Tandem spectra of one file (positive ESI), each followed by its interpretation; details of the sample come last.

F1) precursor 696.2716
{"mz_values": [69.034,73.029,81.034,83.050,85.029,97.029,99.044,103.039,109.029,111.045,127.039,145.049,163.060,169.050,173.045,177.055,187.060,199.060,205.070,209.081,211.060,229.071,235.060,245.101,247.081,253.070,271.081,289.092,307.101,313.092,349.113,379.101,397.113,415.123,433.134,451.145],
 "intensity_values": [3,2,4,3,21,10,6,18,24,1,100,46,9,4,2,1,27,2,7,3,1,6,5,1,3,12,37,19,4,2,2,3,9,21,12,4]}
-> C29H46NO18+; most likely C29H42O18 as [M+NH4]+. No structure assigned. (p = 0.96). Retention time: 4.6 min.
Assigned peaks: 81.034 C5H5O+ | 85.029 C4H5O2+ | 97.029 C5H5O2+ | 99.044 C5H7O2+ | 103.039 C4H7O3+ | 109.029 C6H5O2+ | 145.049 C6H9O4+ | 163.060 C6H11O5+ | 169.050 C8H9O4+ | 187.060 C8H11O5+ | 205.070 C8H13O6+ | 229.071 C10H13O6+ | 235.060 C12H11O5+ | 253.070 C12H13O6+ | 271.081 C12H15O7+ | 289.092 C12H17O8+ | 397.113 C18H21O10+ | 415.123 C18H23O11+ | 433.134 C18H25O12+

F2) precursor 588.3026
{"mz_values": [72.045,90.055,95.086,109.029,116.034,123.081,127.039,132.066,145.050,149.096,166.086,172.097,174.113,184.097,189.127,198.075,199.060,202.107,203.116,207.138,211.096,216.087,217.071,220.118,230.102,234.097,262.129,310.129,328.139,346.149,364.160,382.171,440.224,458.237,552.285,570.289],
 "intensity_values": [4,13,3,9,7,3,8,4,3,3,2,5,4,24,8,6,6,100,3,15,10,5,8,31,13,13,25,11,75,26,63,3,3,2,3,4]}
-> The ion is C28H46NO12+. (p = 0.95). Retention time: 4.6 min.
Assigned peaks: 90.055 C3H8NO2+ | 109.029 C6H5O2+ | 116.034 C4H6NO3+ | 132.066 C5H10NO3+ | 172.097 C8H14NO3+ | 184.097 C9H14NO3+ | 189.127 C13H17O+ | 198.075 C9H12NO4+ | 199.060 C9H11O5+ | 202.107 C9H16NO4+ | 207.138 C13H19O2+ | 211.096 C11H15O4+ | 216.087 C9H14NO5+ | 217.071 C9H13O6+ | 220.118 C9H18NO5+ | 230.102 C10H16NO5+ | 234.097 C9H16NO6+ | 262.129 C11H20NO6+ | 310.129 C15H20NO6+ | 328.139 C15H22NO7+ | 346.149 C15H24NO8+ | 364.160 C15H26NO9+

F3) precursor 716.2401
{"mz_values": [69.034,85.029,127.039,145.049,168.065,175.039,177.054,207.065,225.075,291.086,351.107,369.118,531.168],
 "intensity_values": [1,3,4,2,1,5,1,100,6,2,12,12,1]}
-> C31H42NO18+; most likely C31H38O18 as [M+NH4]+. No structure assigned. Likely class: Tannins. (p = 0.85). Retention time: 4.5 min.
Assigned peaks: 175.039 C10H7O3+ | 207.065 C11H11O4+ | 225.075 C11H13O5+ | 351.107 C17H19O8+ | 369.118 C17H21O9+

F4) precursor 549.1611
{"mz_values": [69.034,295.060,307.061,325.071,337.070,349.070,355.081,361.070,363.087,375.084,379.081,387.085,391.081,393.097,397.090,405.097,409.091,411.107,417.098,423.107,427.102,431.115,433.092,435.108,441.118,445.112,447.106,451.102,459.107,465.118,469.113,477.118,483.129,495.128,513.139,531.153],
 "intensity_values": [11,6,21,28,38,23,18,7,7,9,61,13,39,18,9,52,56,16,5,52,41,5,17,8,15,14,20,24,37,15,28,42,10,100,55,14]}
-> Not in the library, but it fragments like Isoviolanthin (CC1OC(c2c(O)c(C3OC(CO)C(O)C(O)C3O)c3oc(-c4ccc(O)cc4)cc(=O)c3c2O)C(O)C(O)C1O) offset by -30.0106 = -CH2O. 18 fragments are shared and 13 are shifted. That gives C26H28O13 ([M+H]+). The formula is firmer than the structure. Retention time: 4.6 min.
Assigned peaks: 69.034 C4H5O+ | 295.060 C17H11O5+ | 307.061 C18H11O5+ | 325.071 C18H13O6+ | 337.070 C19H13O6+ | 355.081 C19H15O7+ | 387.085 C23H15O6+ | 405.097 C23H17O7+ | 411.107 C22H19O8+ | 417.098 C24H17O7+ | 423.107 C23H19O8+ | 427.102 C22H19O9+ | 433.092 C24H17O8+ | 441.118 C23H21O9+ | 445.112 C22H21O10+ | 447.106 C25H19O8+ | 451.102 C24H19O9+ | 459.107 C26H19O8+ | 469.113 C24H21O10+ | 477.118 C26H21O9+ | 495.128 C26H23O10+ | 513.139 C26H25O11+ | 531.153 C26H27O12+

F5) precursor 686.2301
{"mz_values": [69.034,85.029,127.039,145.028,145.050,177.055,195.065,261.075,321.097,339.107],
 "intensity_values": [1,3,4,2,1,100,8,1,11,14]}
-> C30H40NO17+; most likely C30H36O17 as [M+NH4]+. No structure assigned. (p = 0.92). Retention time: 4.6 min.
Assigned peaks: 177.055 C10H9O3+ | 195.065 C10H11O4+ | 321.097 C16H17O7+ | 339.107 C16H19O8+

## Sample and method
Source: Chamaedorea metallica
Instrument: Orbitrap Fusion
Run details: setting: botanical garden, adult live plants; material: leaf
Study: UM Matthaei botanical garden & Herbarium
